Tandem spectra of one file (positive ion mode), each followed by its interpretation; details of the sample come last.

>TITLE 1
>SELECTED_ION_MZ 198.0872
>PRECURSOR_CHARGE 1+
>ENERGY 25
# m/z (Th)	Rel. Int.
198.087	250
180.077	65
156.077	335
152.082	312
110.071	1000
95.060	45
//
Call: C8H11N3O3, seen as [M+H]+. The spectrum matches N-Acetylhistidine, CC(=O)NC(Cc1cnc[nH]1)C(=O)O (MSI level 2). Belongs to Carboxylic acids and derivatives. Eluted at 1.9 min.
Annotated peaks: m/z 198.087 C8H12N3O3+ (precursor); m/z 180.077 C8H10N3O2+ (loss of H2O); m/z 156.077 C6H10N3O2+ (loss of C2H2O); m/z 152.082 C7H10N3O+ (loss of CH2O2); m/z 110.071 C5H8N3+ histidine immonium; m/z 95.060 C5H7N2+

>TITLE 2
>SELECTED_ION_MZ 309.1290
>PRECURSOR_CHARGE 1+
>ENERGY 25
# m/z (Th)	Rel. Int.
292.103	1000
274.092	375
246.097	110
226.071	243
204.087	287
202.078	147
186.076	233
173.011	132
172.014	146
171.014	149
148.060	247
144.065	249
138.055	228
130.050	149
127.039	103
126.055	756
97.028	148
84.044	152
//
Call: Ion formula C11H21N2O8+; adduct and structure open. Estimated probability 0.98. Eluted at 1.8 min.
Chance of each structure for C11H20N2O8 [M+H]+: Tn Antigen, CC(=O)NC1C(OCC(N)C(=O)O)OC(CO)C(O)C1O (10%); not listed (90%)
Annotated peaks: m/z 292.103 C11H18NO8+ (loss of NH3); m/z 274.092 C11H16NO7+ (loss of H2O + NH3); m/z 246.097 C10H16NO6+ (loss of CH5NO2); m/z 226.071 C10H12NO5+ (loss of CH9NO3); m/z 204.087 C8H14NO5+; m/z 186.076 C8H12NO4+; m/z 171.014 C3H7O8+; m/z 148.060 C5H10NO4+; m/z 144.065 C6H10NO3+; m/z 138.055 C7H8NO2+; m/z 130.050 C5H8NO3+; m/z 127.039 C6H7O3+; m/z 126.055 C6H8NO2+; m/z 97.028 C5H5O2+; m/z 84.044 C4H6NO+

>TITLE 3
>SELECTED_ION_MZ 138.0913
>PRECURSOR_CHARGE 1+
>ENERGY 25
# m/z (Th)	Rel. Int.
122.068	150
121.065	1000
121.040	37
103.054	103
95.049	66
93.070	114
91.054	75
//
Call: Ion formula C8H12NO+; adduct and structure open. Likely class: Benzene and substituted derivatives. Estimated probability 1.00. Eluted at 2.0 min.
Annotated peaks: m/z 121.065 C8H9O+ (loss of NH3); m/z 103.054 C8H7+ (loss of H2O + NH3); m/z 95.049 C6H7O+ (loss of C2H5N); m/z 93.070 C7H9+ (loss of CH3NO); m/z 91.054 C7H7+ (loss of CH5NO)

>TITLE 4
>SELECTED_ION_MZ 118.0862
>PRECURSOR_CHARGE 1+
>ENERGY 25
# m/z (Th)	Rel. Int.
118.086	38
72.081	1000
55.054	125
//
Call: Ion formula C5H12NO2+; adduct and structure open. Likely class: Carboxylic acids and derivatives. Estimated probability 1.00. Eluted at 2.1 min.
Annotated peaks: m/z 118.086 C5H12NO2+ (precursor); m/z 72.081 C4H10N+ (loss of CH2O2); m/z 55.054 C4H7+ (loss of CH5NO2)

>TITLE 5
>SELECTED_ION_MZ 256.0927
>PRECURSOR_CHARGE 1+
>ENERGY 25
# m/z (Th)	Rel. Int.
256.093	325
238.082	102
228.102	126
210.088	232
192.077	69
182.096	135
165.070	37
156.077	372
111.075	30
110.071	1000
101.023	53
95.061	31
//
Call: Level 3: related to the [M+H]+ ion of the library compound, CCC(=O)NC(Cc1c[nH]cn1)C(=O)O, with +CO2 (+43.9898 Da). Likely C10H13N3O5, observed as [M+H]+. Probably a carboxyl group added; the site is not known. The scaffold is a hypothesis. Eluted at 2.0 min.
Annotated peaks: m/z 256.093 C10H14N3O5+ (precursor); m/z 238.082 C10H12N3O4+ (loss of H2O); m/z 210.088 C9H12N3O3+ (loss of CH2O2); m/z 156.077 C6H10N3O2+; m/z 110.071 C5H8N3+; m/z 101.023 C4H5O3+; m/z 95.061 C5H7N2+

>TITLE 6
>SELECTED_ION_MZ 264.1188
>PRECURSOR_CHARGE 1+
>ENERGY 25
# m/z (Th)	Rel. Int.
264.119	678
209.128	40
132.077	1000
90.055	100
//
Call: Likely formula C9H17N3O6 ([M+H]+, ion C9H18N3O6+). Likely class: Carboxylic acids and derivatives. Estimated probability 0.92. Eluted at 1.8 min.
Chance of each structure for C9H17N3O6 [M+H]+: Creatine riboside, CN(CC(=O)O)C(N)=NC1OC(CO)C(O)C1O (50%); CN(CC(=O)OC1OCC(O)C(O)C1O)C(=N)N (in silico) (3%); not listed (47%)
Annotated peaks: m/z 264.119 C9H18N3O6+ (precursor); m/z 132.077 C4H10N3O2+; m/z 90.055 C3H8NO2+

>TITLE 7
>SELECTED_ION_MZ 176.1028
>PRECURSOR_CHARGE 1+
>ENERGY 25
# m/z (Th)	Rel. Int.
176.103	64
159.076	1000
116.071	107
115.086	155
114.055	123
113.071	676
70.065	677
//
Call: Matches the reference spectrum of Citrulline. Formula C6H13N3O3, ion [M+H]+, structure N=C(O)NCCCC(N)C(=O)O. Eluted at 1.9 min.
Annotated peaks: m/z 176.103 C6H14N3O3+ (precursor); m/z 159.076 C6H11N2O3+ (loss of NH3); m/z 116.071 C5H10NO2+ (loss of CH4N2O); m/z 115.086 C5H11N2O+ (loss of CH3NO2); m/z 114.055 C5H8NO2+ (loss of CH6N2O); m/z 113.071 C5H9N2O+ (loss of CH5NO2); m/z 70.065 C4H8N+

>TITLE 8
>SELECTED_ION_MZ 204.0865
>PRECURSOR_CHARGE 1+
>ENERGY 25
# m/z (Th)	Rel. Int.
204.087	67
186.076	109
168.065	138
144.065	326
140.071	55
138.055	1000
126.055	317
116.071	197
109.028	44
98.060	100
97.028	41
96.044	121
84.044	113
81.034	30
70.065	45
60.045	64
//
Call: Ion formula C8H14NO5+; adduct and structure open. Likely class: Organooxygen compounds. Estimated probability 1.00. Eluted at 2.0 min.
Annotated peaks: m/z 204.087 C8H14NO5+ (precursor); m/z 186.076 C8H12NO4+ (loss of H2O); m/z 168.065 C8H10NO3+ (loss of 2 H2O); m/z 144.065 C6H10NO3+ (loss of C2H4O2); m/z 140.071 C7H10NO2+ (loss of CH2O2 + H2O); m/z 138.055 C7H8NO2+ (loss of CH6O3); m/z 126.055 C6H8NO2+ (loss of C2H6O3); m/z 116.071 C5H10NO2+ (loss of C3H4O3); m/z 109.028 C6H5O2+ (loss of C2H9NO3); m/z 98.060 C5H8NO+; m/z 97.028 C5H5O2+; m/z 96.044 C5H6NO+; m/z 84.044 C4H6NO+; m/z 70.065 C4H8N+; m/z 60.045 C2H6NO+

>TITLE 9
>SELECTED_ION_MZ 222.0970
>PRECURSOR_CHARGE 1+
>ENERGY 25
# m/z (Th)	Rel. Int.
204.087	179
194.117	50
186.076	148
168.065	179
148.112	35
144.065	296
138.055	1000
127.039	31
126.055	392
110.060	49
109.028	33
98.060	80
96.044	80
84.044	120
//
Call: [M+H]+, C8H15NO6, OCC1OC(O)C(NC(C)=O)C(O)C1O, N-acetylglucosamine [level 2] The spectrum does not separate it from N-Acetyl-D-Mannosamine (CC(=O)NC(C=O)C(O)C(O)C(O)CO). Eluted at 2.0 min.
Annotated peaks: m/z 204.087 C8H14NO5+ (loss of H2O); m/z 186.076 C8H12NO4+ (loss of 2 H2O); m/z 168.065 C8H10NO3+ (loss of 3 H2O); m/z 144.065 C6H10NO3+ (loss of C2H6O3); m/z 138.055 C7H8NO2+ (loss of CH8O4); m/z 127.039 C6H7O3+ (loss of C2H9NO3); m/z 126.055 C6H8NO2+ (loss of C2H8O4); m/z 109.028 C6H5O2+; m/z 98.060 C5H8NO+; m/z 96.044 C5H6NO+; m/z 84.044 C4H6NO+

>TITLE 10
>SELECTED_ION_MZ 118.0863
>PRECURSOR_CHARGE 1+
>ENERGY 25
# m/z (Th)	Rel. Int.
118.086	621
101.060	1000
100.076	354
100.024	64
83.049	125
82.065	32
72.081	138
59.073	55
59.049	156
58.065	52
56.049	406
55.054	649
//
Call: C5H11NO2, [M+H]+: 5-aminopentanoate or an isomer (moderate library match). NCCCCC(=O)O Ambiguous: 3-Amino-2,2-dimethylpropanoic acid (CC(C)(CN)C(=O)O) fits too. (Organic acids and derivatives / Carboxylic acids and derivatives). Eluted at 1.7 min.
Annotated peaks: m/z 118.086 C5H12NO2+ (precursor); m/z 101.060 C5H9O2+ (loss of NH3); m/z 100.076 C5H10NO+ (loss of H2O); m/z 83.049 C5H7O+ (loss of H2O + NH3); m/z 82.065 C5H8N+ (loss of 2 H2O); m/z 72.081 C4H10N+ (loss of CH2O2); m/z 59.049 C3H7O+ (loss of C2H5NO); m/z 58.065 C3H8N+ (loss of C2H4O2); m/z 56.049 C3H6N+ (loss of C2H6O2); m/z 55.054 C4H7+ (loss of CH5NO2)

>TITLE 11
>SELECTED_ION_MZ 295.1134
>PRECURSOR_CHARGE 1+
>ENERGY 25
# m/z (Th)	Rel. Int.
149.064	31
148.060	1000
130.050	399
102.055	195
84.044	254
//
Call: Ion formula C10H19N2O8+; adduct and structure open. Likely class: Carboxylic acids and derivatives. Estimated probability 1.00. Eluted at 1.8 min.
Annotated peaks: m/z 148.060 C5H10NO4+; m/z 130.050 C5H8NO3+; m/z 102.055 C4H8NO2+; m/z 84.044 C4H6NO+

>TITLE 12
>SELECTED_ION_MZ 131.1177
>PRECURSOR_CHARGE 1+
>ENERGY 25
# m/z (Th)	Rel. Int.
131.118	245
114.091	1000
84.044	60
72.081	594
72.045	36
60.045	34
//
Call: Putatively N-acetylputrescine (C6H14N2O, [M+H]+): O=C(C)NCCCCN Stereochemistry is not determined. Eluted at 1.7 min.
Annotated peaks: m/z 131.118 C6H15N2O+ (precursor); m/z 114.091 C6H12NO+ (loss of NH3); m/z 72.081 C4H10N+ (loss of C2H5NO); m/z 72.045 C3H6NO+ (loss of C3H9N); m/z 60.045 C2H6NO+ (loss of C4H9N)

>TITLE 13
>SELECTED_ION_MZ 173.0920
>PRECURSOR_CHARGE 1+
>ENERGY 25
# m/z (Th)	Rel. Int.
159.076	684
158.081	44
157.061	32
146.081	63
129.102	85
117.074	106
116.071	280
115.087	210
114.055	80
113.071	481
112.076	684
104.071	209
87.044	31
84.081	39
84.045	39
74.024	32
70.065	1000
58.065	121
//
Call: Likely formula C7H12N2O3 ([M+H]+, ion C7H13N2O3+). Likely class: Carboxylic acids and derivatives. Estimated probability 0.89. Eluted at 1.9 min.
Annotated peaks: m/z 159.076 C6H11N2O3+ (loss of CH2); m/z 146.081 C6H12NO3+ (loss of HCN); m/z 129.102 C6H13N2O+ (loss of CO2); m/z 116.071 C5H10NO2+ (loss of C2H3NO); m/z 115.087 C5H11N2O+ (loss of C2H2O2); m/z 114.055 C5H8NO2+ (loss of C2H5NO); m/z 113.071 C5H9N2O+ (loss of C2H4O2); m/z 112.076 C6H10NO+ (loss of CH3NO2); m/z 104.071 C4H10NO2+ (loss of C3H3NO); m/z 70.065 C4H8N+; m/z 58.065 C3H8N+

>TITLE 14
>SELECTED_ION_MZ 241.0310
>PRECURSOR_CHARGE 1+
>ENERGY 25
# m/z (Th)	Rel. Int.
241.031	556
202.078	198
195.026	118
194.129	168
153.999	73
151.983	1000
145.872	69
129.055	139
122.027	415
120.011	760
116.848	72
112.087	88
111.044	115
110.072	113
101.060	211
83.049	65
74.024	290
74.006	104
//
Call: Level 3: C6H12N2O4S2 | [M+H]+ | Cystine or isomer | NC(CSSCC(N)C(=O)O)C(=O)O. Class: Organic acids and derivatives > Carboxylic acids and derivatives. Eluted at 1.8 min.
Annotated peaks: m/z 241.031 C6H13N2O4S2+ (precursor); m/z 195.026 C5H11N2O2S2+ (loss of CH2O2); m/z 153.999 C3H8NO2S2+ (loss of C3H5NO2); m/z 151.983 C3H6NO2S2+ (loss of C3H7NO2); m/z 122.027 C3H8NO2S+; m/z 120.011 C3H6NO2S+; m/z 74.024 C2H4NO2+; m/z 74.006 C2H4NS+

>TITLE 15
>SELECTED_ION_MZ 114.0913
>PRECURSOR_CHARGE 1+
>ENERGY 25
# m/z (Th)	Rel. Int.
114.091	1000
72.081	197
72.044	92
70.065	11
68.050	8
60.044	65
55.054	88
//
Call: Ion formula C6H12NO+; adduct and structure open. Estimated probability 0.99. Eluted at 1.7 min.
Annotated peaks: m/z 114.091 C6H12NO+ (precursor); m/z 72.081 C4H10N+ (loss of C2H2O); m/z 72.044 C3H6NO+ (loss of C3H6); m/z 70.065 C4H8N+ (loss of C2H4O); m/z 60.044 C2H6NO+ (loss of C4H6); m/z 55.054 C4H7+ (loss of C2H5NO)

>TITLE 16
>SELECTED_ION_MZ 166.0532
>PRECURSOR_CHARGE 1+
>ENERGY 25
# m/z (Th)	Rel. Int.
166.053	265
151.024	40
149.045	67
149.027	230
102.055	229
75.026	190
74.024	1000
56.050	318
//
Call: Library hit: Methionine sulfoxide; C5H11NO3S; [M+H]+; CS(=O)CCC(N)C(=O)O. No standard was run, so an isomer is possible. Eluted at 1.8 min.
Annotated peaks: m/z 166.053 C5H12NO3S+ (precursor); m/z 149.027 C5H9O3S+ (loss of NH3); m/z 102.055 C4H8NO2+ (loss of CH4OS); m/z 74.024 C2H4NO2+ (loss of C3H8OS); m/z 56.050 C3H6N+

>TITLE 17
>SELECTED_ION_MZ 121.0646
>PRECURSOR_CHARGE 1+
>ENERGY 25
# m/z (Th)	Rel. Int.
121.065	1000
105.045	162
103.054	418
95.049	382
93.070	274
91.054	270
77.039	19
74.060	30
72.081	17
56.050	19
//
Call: Ion formula C8H9O+; adduct and structure open. Estimated probability 1.00. Eluted at 2.1 min.
Annotated peaks: m/z 121.065 C8H9O+ (precursor); m/z 103.054 C8H7+ (loss of H2O); m/z 95.049 C6H7O+ (loss of C2H2); m/z 93.070 C7H9+ (loss of CO); m/z 91.054 C7H7+ (loss of CH2O); m/z 77.039 C6H5+ (loss of C2H4O)

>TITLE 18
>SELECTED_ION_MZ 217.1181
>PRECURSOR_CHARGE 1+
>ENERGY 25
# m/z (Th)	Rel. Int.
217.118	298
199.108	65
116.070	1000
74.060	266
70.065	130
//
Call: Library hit: H-thr-pro-oh; C9H16N2O4; [M+H]+; O=C(O)C1CCCN1C(=O)C(N)C(C)O. Belongs to Carboxylic acids and derivatives. Eluted at 2.1 min.
Annotated peaks: m/z 217.118 C9H17N2O4+ (precursor); m/z 199.108 C9H15N2O3+ (loss of H2O); m/z 116.070 C5H10NO2+; m/z 74.060 C3H8NO+; m/z 70.065 C4H8N+ pyrrolinium (proline/pyrrolidine immonium)

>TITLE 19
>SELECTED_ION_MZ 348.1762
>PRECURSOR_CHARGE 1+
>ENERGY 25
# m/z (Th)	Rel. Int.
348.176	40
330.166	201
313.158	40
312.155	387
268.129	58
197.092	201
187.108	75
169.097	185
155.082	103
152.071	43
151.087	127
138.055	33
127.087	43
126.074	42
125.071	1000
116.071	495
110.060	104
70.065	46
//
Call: Likely formula C14H25N3O7 ([M+H]+, ion C14H26N3O7+). Estimated probability 0.91. Eluted at 2.1 min.
Annotated peaks: m/z 348.176 C14H26N3O7+ (precursor); m/z 330.166 C14H24N3O6+ (loss of H2O); m/z 312.155 C14H22N3O5+ (loss of 2 H2O); m/z 268.129 C12H18N3O4+ (loss of C2H8O3); m/z 197.092 C9H13N2O3+; m/z 187.108 C8H15N2O3+; m/z 169.097 C8H13N2O2+; m/z 155.082 C7H11N2O2+; m/z 152.071 C8H10NO2+; m/z 151.087 C8H11N2O+; m/z 127.087 C6H11N2O+; m/z 125.071 C6H9N2O+; m/z 116.071 C5H10NO2+; m/z 110.060 C6H8NO+; m/z 70.065 C4H8N+

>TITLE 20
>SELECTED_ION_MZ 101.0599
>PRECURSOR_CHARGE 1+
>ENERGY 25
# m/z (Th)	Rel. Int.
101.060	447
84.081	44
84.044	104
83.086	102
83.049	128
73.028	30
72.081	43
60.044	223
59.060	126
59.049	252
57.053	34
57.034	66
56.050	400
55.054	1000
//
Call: Likely formula C5H8O2 ([M+H]+, ion C5H9O2+). Estimated probability 0.95. Eluted at 1.8 min.
Chance of each structure for C5H8O2 [M+H]+: 5-valerolactone, O=C1CCCCO1 (48%); 4-pentenoic acid, C=CCCC(=O)O (5%); Gamma-Valerolactone, CC1CCC(=O)O1 (5%); Glutaraldehyde, O=CCCCC=O (3%); not listed (39%)
Annotated peaks: m/z 101.060 C5H9O2+ (precursor); m/z 83.049 C5H7O+ (loss of H2O); m/z 59.049 C3H7O+ (loss of C2H2O); m/z 57.034 C3H5O+ (loss of C2H4O); m/z 55.054 C4H7+ (loss of CH2O2)

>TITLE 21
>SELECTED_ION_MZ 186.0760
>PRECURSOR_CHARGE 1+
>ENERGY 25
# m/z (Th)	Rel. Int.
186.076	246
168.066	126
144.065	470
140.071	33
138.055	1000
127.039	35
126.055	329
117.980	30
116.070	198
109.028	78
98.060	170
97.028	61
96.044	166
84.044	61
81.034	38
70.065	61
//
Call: Ion formula C8H12NO4+; adduct and structure open. May be an in-source fragment. Estimated probability 1.00. Eluted at 2.0 min.
Annotated peaks: m/z 186.076 C8H12NO4+ (precursor); m/z 168.066 C8H10NO3+ (loss of H2O); m/z 144.065 C6H10NO3+ (loss of C2H2O); m/z 138.055 C7H8NO2+ (loss of CH4O2); m/z 126.055 C6H8NO2+ (loss of C2H4O2); m/z 116.070 C5H10NO2+ (loss of C3H2O2); m/z 109.028 C6H5O2+ (loss of C2H7NO2); m/z 98.060 C5H8NO+ (loss of C3H4O3); m/z 97.028 C5H5O2+ (loss of C3H7NO2); m/z 96.044 C5H6NO+ (loss of C3H6O3); m/z 84.044 C4H6NO+; m/z 70.065 C4H8N+

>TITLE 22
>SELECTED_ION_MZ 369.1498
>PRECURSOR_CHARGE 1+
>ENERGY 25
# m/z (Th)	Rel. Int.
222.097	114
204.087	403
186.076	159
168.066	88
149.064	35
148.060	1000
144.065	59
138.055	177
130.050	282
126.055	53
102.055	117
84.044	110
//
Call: Tentative composition C13H25N2O10+. Estimated probability 0.50. Eluted at 2.0 min.
Annotated peaks: m/z 222.097 C8H16NO6+; m/z 204.087 C8H14NO5+; m/z 186.076 C8H12NO4+; m/z 168.066 C8H10NO3+; m/z 148.060 C5H10NO4+; m/z 144.065 C6H10NO3+; m/z 138.055 C7H8NO2+; m/z 130.050 C5H8NO3+; m/z 126.055 C6H8NO2+; m/z 102.055 C4H8NO2+; m/z 84.044 C4H6NO+

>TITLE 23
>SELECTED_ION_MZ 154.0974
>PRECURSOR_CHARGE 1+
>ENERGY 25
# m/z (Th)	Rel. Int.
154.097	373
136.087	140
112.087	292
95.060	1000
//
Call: [M+H]+ of N-Acetylhistamine (C7H11N3O); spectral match. c1ncc(CCN=C(C)O)[nH]1. Eluted at 1.8 min.
Annotated peaks: m/z 154.097 C7H12N3O+ (precursor); m/z 136.087 C7H10N3+ (loss of H2O); m/z 112.087 C5H10N3+ (loss of C2H2O); m/z 95.060 C5H7N2+ (loss of C2H5NO)

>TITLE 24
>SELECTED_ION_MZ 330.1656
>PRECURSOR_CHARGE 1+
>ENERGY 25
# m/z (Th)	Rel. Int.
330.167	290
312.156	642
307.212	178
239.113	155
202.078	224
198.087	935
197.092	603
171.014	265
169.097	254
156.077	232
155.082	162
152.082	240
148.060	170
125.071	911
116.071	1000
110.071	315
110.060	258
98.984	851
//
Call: Tentative composition C14H24N3O6+. Estimated probability 0.87. Eluted at 2.1 min.
Annotated peaks: m/z 330.167 C14H24N3O6+ (precursor); m/z 312.156 C14H22N3O5+ (loss of H2O); m/z 198.087 C8H12N3O3+; m/z 197.092 C9H13N2O3+; m/z 169.097 C8H13N2O2+; m/z 156.077 C6H10N3O2+; m/z 155.082 C7H11N2O2+; m/z 152.082 C7H10N3O+; m/z 148.060 C5H10NO4+; m/z 125.071 C6H9N2O+; m/z 116.071 C5H10NO2+; m/z 110.071 C5H8N3+; m/z 110.060 C6H8NO+

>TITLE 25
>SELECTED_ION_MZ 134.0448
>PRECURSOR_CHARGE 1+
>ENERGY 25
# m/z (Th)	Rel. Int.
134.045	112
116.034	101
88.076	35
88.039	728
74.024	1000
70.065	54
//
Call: Ion formula C4H8NO4+; adduct and structure open. Likely class: Carboxylic acids and derivatives. Estimated probability 1.00. Eluted at 1.9 min.
Annotated peaks: m/z 134.045 C4H8NO4+ (precursor); m/z 116.034 C4H6NO3+ (loss of H2O); m/z 88.039 C3H6NO2+ (loss of CH2O2); m/z 74.024 C2H4NO2+ (loss of C2H4O2)

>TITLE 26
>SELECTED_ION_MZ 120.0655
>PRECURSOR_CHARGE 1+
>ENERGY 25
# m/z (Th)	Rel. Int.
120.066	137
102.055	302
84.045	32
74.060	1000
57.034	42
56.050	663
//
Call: Likely formula C4H9NO3 ([M+H]+, ion C4H10NO3+). Likely class: Carboxylic acids and derivatives. Estimated probability 1.00. Eluted at 1.8 min.
Chance of each structure for C4H9NO3 [M+H]+: threonine, CC(O)C(N)C(=O)O (16%); not listed (84%)
Annotated peaks: m/z 120.066 C4H10NO3+ (precursor); m/z 102.055 C4H8NO2+ (loss of H2O); m/z 74.060 C3H8NO+ (loss of CH2O2); m/z 57.034 C3H5O+ (loss of CH5NO2); m/z 56.050 C3H6N+ (loss of CH2O2 + H2O)

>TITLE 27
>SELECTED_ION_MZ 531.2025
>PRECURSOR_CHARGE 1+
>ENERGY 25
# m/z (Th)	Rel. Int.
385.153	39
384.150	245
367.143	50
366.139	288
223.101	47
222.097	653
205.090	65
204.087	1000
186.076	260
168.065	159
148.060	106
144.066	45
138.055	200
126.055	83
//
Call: Ion formula C19H35N2O15+; adduct and structure open. Estimated probability 0.96. Eluted at 2.0 min.
Annotated peaks: m/z 384.150 C14H26NO11+; m/z 366.139 C14H24NO10+; m/z 222.097 C8H16NO6+; m/z 204.087 C8H14NO5+; m/z 186.076 C8H12NO4+; m/z 168.065 C8H10NO3+; m/z 148.060 C5H10NO4+; m/z 144.066 C6H10NO3+; m/z 138.055 C7H8NO2+; m/z 126.055 C6H8NO2+

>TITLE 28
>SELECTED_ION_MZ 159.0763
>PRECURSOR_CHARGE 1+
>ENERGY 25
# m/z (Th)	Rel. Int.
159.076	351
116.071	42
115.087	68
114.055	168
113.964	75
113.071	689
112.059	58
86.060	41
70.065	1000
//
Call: Ion formula C6H11N2O3+; adduct and structure open. Likely class: Carboxylic acids and derivatives. Estimated probability 0.99. Eluted at 1.8 min.
Annotated peaks: m/z 159.076 C6H11N2O3+ (precursor); m/z 116.071 C5H10NO2+ (loss of HNCO); m/z 115.087 C5H11N2O+ (loss of CO2); m/z 114.055 C5H8NO2+ (loss of CH3NO); m/z 113.071 C5H9N2O+ (loss of CH2O2); m/z 86.060 C4H8NO+ (loss of C2H3NO2); m/z 70.065 C4H8N+ (loss of C2H3NO3)

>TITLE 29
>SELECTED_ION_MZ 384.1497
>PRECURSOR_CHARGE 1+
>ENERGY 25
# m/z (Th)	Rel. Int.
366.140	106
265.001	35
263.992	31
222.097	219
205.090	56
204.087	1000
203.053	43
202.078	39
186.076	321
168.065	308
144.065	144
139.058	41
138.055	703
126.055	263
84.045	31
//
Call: [M+H]+, C14H25NO11, CC(=O)NC1C(O)OC(CO)C(OC2OC(CO)C(O)C(O)C2O)C1O, Gal.beta.1-4GlcNAc [level 2] Alternative with the same formula: Glycan Lacto-N-biose (CC(=O)NC1C(O)OC(CO)C(O)C1OC1OC(CO)C(O)C(O)C1O). Compound class: Organooxygen compounds. Possibly an in-source product of scan 27. Eluted at 2.0 min.
Annotated peaks: m/z 366.140 C14H24NO10+ (loss of H2O); m/z 222.097 C8H16NO6+; m/z 204.087 C8H14NO5+; m/z 186.076 C8H12NO4+; m/z 168.065 C8H10NO3+; m/z 144.065 C6H10NO3+; m/z 138.055 C7H8NO2+; m/z 126.055 C6H8NO2+

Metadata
Species: Homo sapiens
MS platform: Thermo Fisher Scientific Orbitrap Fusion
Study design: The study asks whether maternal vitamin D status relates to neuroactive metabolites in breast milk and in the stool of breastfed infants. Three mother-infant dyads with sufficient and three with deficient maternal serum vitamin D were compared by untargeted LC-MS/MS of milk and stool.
Sample metadata: extract: methanol; material: infant stool; clinical group: maternal vitamin D sufficient (25-D >45 ng/mL); chromatography: Reversed phase; Phenomenex Luna C18 (100 mm x 1 mm, 3-micron, 100 angstrom Pore); sample source: Infant Stool MS Ionization
Study: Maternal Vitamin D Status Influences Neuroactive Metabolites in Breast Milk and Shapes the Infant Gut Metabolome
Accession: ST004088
